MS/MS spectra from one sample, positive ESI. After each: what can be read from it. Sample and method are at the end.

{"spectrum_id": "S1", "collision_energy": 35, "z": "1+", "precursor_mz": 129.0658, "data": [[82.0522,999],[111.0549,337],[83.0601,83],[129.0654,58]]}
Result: Likely formula C5H8N2O2 ([M+H]+, ion C5H9N2O2+). Estimated probability 0.96. tR 4.5 min.
Assigned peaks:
- 83.0601 = C4H7N2+ loss of CH2O2
- 111.0549 = C5H7N2O+ loss of H2O
- 129.0654 = C5H9N2O2+ precursor
Structure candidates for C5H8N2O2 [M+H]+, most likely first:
- 2-(1H-imidazol-5-yl)ethane-1,1-diol, OC(O)Cc1cnc[nH]1: 0.36
- 2-(1H-imidazol-2-yl)ethane-1,1-diol, OC(O)Cc1ncc[nH]1: 0.12
- 1-(1H-imidazol-2-yl)ethane-1,2-diol, OCC(O)c1ncc[nH]1: 0.06
- not listed: 0.46

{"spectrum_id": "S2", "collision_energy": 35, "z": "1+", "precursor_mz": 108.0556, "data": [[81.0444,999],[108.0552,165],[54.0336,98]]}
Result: Likely formula C5H5N3 ([M+H]+, ion C5H6N3+). Estimated probability 1.00. tR 5.0 min.
Assigned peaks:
- 54.0336 = C3H4N+ loss of C2H2N2
- 81.0444 = C4H5N2+ loss of HCN
- 108.0552 = C5H6N3+ precursor
Structure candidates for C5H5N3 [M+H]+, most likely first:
- 2-(1H-imidazol-5-yl)acetonitrile, N#CCc1cnc[nH]1: 0.41
- not listed: 0.59

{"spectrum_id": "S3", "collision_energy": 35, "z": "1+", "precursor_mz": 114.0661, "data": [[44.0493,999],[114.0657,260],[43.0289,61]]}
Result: Ion formula C4H8N3O+; adduct and structure open. Possibly formed in the source. Estimated probability 1.00. tR 4.3 min.
Assigned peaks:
- 44.0493 = C2H6N+ loss of C2H2N2O
- 114.0657 = C4H8N3O+ precursor

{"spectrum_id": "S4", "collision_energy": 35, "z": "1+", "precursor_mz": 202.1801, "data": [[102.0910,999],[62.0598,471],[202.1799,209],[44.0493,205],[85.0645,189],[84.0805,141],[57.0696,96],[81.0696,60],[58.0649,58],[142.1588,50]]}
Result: [M+H]+, C11H23NO2, C1(O)CC(C)(C)N(CCO)C(C)(C)C1, 4-Hydroxy-1-(2-hydroxyethyl)-2,2,6,6-tetramethylpiperidine [level 2]. tR 4.4 min.
Assigned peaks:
- 44.0493 = C2H6N+
- 57.0696 = C4H9+
- 58.0649 = C3H8N+
- 62.0598 = C2H8NO+
- 81.0696 = C6H9+
- 84.0805 = C5H10N+ tetrahydropyridinium (piperidine type)
- 85.0645 = C5H9O+
- 102.0910 = C5H12NO+
- 202.1799 = C11H24NO2+ precursor

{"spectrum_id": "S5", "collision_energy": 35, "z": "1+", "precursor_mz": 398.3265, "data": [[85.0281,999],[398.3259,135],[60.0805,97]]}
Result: Level 3: CAR 16:1 | C23H43NO4 | [M+H]+. tR 5.2 min.
Assigned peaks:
- 60.0805 = C3H10N+
- 85.0281 = C4H5O2+
- 398.3259 = C23H44NO4+ precursor

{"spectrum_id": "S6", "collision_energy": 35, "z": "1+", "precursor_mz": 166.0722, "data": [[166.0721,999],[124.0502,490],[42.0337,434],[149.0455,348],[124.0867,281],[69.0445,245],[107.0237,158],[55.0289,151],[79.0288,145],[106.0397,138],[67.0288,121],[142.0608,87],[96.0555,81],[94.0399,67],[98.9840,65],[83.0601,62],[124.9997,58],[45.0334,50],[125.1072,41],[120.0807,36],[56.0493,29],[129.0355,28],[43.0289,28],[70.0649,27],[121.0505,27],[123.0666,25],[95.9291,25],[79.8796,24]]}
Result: [M+H]+ of C6H7N5O. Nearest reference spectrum 7-MeG, Cn1cnc2[nH]c(N)nc(=O)c21; the fit is partial, so an isomer is as likely. (Organoheterocyclic compounds / Imidazopyrimidines). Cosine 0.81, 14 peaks. tR 5.1 min.
Assigned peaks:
- 42.0337 = C2H4N+
- 55.0289 = C2H3N2+
- 67.0288 = C3H3N2+ loss of C3H5N3O
- 69.0445 = C3H5N2+ loss of C3H3N3O
- 79.0288 = C4H3N2+ loss of C2H5N3O
- 94.0399 = C4H4N3+ loss of C2H4N2O
- 96.0555 = C4H6N3+ loss of C2H2N2O
- 106.0397 = C5H4N3+ loss of CH4N2O
- 107.0237 = C5H3N2O+ loss of CH5N3
- 121.0505 = C5H5N4+ loss of CH3NO
- 123.0666 = C5H7N4+ loss of HNCO
- 124.0502 = C5H6N3O+ loss of CH2N2
- 149.0455 = C6H5N4O+ loss of NH3
- 166.0721 = C6H8N5O+ precursor

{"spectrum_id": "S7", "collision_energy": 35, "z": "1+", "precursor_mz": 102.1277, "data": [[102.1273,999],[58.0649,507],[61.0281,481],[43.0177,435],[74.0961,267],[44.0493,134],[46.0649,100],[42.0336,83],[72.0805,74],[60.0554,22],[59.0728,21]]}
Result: Likely formula C6H15N ([M+H]+, ion C6H16N+). Likely class: Organonitrogen compounds. Estimated probability 0.91. tR 5.0 min.
Assigned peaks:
- 44.0493 = C2H6N+ loss of C4H10
- 46.0649 = C2H8N+ loss of C4H8
- 58.0649 = C3H8N+ loss of C3H8
- 72.0805 = C4H10N+ loss of C2H6
- 74.0961 = C4H12N+ loss of C2H4
- 102.1273 = C6H16N+ precursor
Structure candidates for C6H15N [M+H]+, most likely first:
- Triethylamine, CCN(CC)CC: 0.62
- not listed: 0.38

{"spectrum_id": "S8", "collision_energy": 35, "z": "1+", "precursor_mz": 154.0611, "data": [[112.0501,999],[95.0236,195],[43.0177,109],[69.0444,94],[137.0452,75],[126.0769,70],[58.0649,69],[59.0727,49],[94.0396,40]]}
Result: Likely formula C6H7N3O2 ([M+H]+, ion C6H8N3O2+). Estimated probability 0.97. tR 4.4 min.
Assigned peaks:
- 43.0177 = C2H3O+
- 58.0649 = C3H8N+ loss of C3N2O2
- 69.0444 = C3H5N2+ loss of C3H3NO2
- 94.0396 = C4H4N3+ loss of C2H4O2
- 95.0236 = C4H3N2O+ loss of C2H5NO
- 112.0501 = C4H6N3O+ loss of C2H2O
Structure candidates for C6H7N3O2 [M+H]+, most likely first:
- N-(2-oxo-1H-pyrimidin-6-yl)acetamide, CC(=O)Nc1ccnc(=O)[nH]1: 0.37
- not listed: 0.63

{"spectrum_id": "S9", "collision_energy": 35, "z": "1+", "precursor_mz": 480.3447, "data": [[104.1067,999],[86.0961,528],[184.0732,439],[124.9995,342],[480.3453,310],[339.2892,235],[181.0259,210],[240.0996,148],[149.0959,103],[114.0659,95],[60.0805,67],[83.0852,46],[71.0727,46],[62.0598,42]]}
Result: Likely formula C24H50NO6P ([M+H]+, ion C24H51NO6P+). Likely class: Glycerophospholipids. Estimated probability 0.94. tR 4.0 min.
Assigned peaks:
- 60.0805 = C3H10N+
- 62.0598 = C2H8NO+
- 83.0852 = C6H11+
- 86.0961 = C5H12N+
- 104.1067 = C5H14NO+
- 124.9995 = C2H6O4P+
- 149.0959 = C10H13O+
- 181.0259 = C5H10O5P+
- 184.0732 = C5H15NO4P+
- 240.0996 = C8H19NO5P+
- 339.2892 = C21H39O3+
- 480.3453 = C24H51NO6P+ precursor

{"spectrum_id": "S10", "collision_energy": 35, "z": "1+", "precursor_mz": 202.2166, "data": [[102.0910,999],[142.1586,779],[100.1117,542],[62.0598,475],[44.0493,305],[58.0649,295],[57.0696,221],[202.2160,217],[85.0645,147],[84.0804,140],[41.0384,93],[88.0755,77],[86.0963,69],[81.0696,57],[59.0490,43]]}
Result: Best ion formula, uncertain: C12H28NO+. Estimated probability 0.82. tR 5.0 min.
Assigned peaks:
- 41.0384 = C3H5+
- 44.0493 = C2H6N+
- 57.0696 = C4H9+
- 58.0649 = C3H8N+
- 59.0490 = C3H7O+
- 62.0598 = C2H8NO+
- 81.0696 = C6H9+
- 84.0804 = C5H10N+
- 85.0645 = C5H9O+
- 86.0963 = C5H12N+
- 88.0755 = C4H10NO+
- 100.1117 = C6H14N+
- 102.0910 = C5H12NO+
- 142.1586 = C9H20N+ loss of C3H8O
- 202.2160 = C12H28NO+ precursor

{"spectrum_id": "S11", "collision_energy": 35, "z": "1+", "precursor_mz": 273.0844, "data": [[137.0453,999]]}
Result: Ion formula C10H9N8O2+; adduct and structure open. Likely class: Imidazopyrimidines. Estimated probability 0.98. tR 4.5 min.
Assigned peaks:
- 137.0453 = C5H5N4O+

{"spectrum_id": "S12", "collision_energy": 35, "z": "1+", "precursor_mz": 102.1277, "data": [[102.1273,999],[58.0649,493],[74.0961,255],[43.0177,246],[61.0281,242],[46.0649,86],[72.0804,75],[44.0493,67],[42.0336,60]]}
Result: Likely formula C6H15N ([M+H]+, ion C6H16N+). Likely class: Organonitrogen compounds. Estimated probability 0.90. tR 3.9 min.
Assigned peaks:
- 44.0493 = C2H6N+ loss of C4H10
- 46.0649 = C2H8N+ loss of C4H8
- 58.0649 = C3H8N+ loss of C3H8
- 72.0804 = C4H10N+ loss of C2H6
- 74.0961 = C4H12N+ loss of C2H4
- 102.1273 = C6H16N+ precursor
Structure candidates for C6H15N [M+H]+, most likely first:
- Triethylamine, CCN(CC)CC: 0.62
- not listed: 0.38

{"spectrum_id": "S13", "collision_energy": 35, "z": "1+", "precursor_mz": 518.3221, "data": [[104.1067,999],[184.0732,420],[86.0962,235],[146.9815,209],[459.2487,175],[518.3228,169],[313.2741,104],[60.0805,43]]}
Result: C24H50NO7P, [M+Na]+: LPC 16:0 or an isomer (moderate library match). Belongs to lysophosphatidylcholine. tR 3.8 min.
Assigned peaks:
- 60.0805 = C3H10N+
- 86.0962 = C5H12N+
- 104.1067 = C5H14NO+
- 146.9815 = C2H5NaO4P+
- 518.3228 = C24H50NNaO7P+ precursor

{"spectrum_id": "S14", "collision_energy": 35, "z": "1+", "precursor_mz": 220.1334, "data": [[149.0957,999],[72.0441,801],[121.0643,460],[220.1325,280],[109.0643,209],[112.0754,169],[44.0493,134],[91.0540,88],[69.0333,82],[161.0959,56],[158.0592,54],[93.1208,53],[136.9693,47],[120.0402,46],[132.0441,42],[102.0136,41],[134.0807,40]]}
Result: Ion formula C13H18NO2+; adduct and structure open. Estimated probability 0.98. tR 3.7 min.
Assigned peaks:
- 44.0493 = C2H6N+
- 69.0333 = C4H5O+
- 72.0441 = C3H6NO+
- 91.0540 = C7H7+
- 109.0643 = C7H9O+
- 112.0754 = C6H10NO+
- 121.0643 = C8H9O+ loss of C5H9NO
- 132.0441 = C8H6NO+ loss of C5H12O
- 149.0957 = C10H13O+ loss of C3H5NO
- 158.0592 = C10H8NO+ loss of C3H10O
- 161.0959 = C11H13O+ loss of C2H5NO
- 220.1325 = C13H18NO2+ precursor

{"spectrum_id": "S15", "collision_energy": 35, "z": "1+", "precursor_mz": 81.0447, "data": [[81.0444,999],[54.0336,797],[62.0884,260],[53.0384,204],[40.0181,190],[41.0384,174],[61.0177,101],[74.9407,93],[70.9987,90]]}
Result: Ion formula C4H5N2+; adduct and structure open. Possibly formed in the source. Estimated probability 1.00. tR 4.7 min.
Assigned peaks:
- 40.0181 = C2H2N+ loss of C2H3N
- 41.0384 = C3H5+ loss of CN2
- 54.0336 = C3H4N+ loss of HCN
- 81.0444 = C4H5N2+ precursor

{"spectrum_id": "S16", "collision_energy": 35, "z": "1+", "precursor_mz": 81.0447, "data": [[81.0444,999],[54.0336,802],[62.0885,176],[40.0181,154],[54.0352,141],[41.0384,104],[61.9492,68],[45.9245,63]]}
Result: Ion formula C4H5N2+; adduct and structure open. Possibly formed in the source. Estimated probability 0.97. tR 5.1 min.
Assigned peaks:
- 40.0181 = C2H2N+ loss of C2H3N
- 41.0384 = C3H5+ loss of CN2
- 54.0336 = C3H4N+ loss of HCN
- 81.0444 = C4H5N2+ precursor

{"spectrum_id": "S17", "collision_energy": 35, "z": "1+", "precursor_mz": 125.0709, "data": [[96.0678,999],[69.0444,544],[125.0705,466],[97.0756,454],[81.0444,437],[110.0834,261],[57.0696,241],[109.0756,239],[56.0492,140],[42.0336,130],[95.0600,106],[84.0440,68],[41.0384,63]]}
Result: Likely formula C6H8N2O ([M+H]+, ion C6H9N2O+). Likely class: Azoles. Estimated probability 0.90. tR 4.8 min.
Assigned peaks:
- 41.0384 = C3H5+ loss of C3H4N2O
- 42.0336 = C2H4N+ loss of C4H5NO
- 56.0492 = C3H6N+ loss of C3H3NO
- 57.0696 = C4H9+ loss of C2N2O
- 69.0444 = C3H5N2+ loss of C3H4O
- 81.0444 = C4H5N2+ loss of C2H4O
- 84.0440 = C4H6NO+ loss of C2H3N
- 95.0600 = C5H7N2+ loss of CH2O
- 97.0756 = C5H9N2+ loss of CO
- 125.0705 = C6H9N2O+ precursor
Structure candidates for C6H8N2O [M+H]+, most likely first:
- 2-(3-methylimidazol-4-yl)acetaldehyde, Cn1cncc1CC=O: 0.32
- Cn1cnc(CC=O)c1: 0.19
- 4-methylpyrazine-1-carbaldehyde, CN1C=CN(C=O)C=C1: 0.03
- not listed: 0.46

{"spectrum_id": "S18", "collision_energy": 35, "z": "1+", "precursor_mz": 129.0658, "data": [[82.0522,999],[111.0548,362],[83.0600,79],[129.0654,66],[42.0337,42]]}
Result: Likely formula C5H8N2O2 ([M+H]+, ion C5H9N2O2+). Estimated probability 0.96. tR 3.9 min.
Assigned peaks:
- 42.0337 = C2H4N+ loss of C3H5NO2
- 83.0600 = C4H7N2+ loss of CH2O2
- 111.0548 = C5H7N2O+ loss of H2O
- 129.0654 = C5H9N2O2+ precursor
Structure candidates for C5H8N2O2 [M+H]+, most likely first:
- 2-(1H-imidazol-5-yl)ethane-1,1-diol, OC(O)Cc1cnc[nH]1: 0.36
- 2-(1H-imidazol-2-yl)ethane-1,1-diol, OC(O)Cc1ncc[nH]1: 0.12
- 1-(1H-imidazol-2-yl)ethane-1,2-diol, OCC(O)c1ncc[nH]1: 0.06
- not listed: 0.46

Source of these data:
Sample origin: Homo sapiens
Mass spectrometer: Thermo Orbitrap Fusion Lumos Tribrid
Sample metadata: treatment: CD19 CAR T cell therapy; time: day 28 after CAR T infusion; method: HILIC positive; clinical group: leukemia, short-term responder to CD19 CAR T therapy; material: bone marrow serum; sample source: Bone marrow serum
Study: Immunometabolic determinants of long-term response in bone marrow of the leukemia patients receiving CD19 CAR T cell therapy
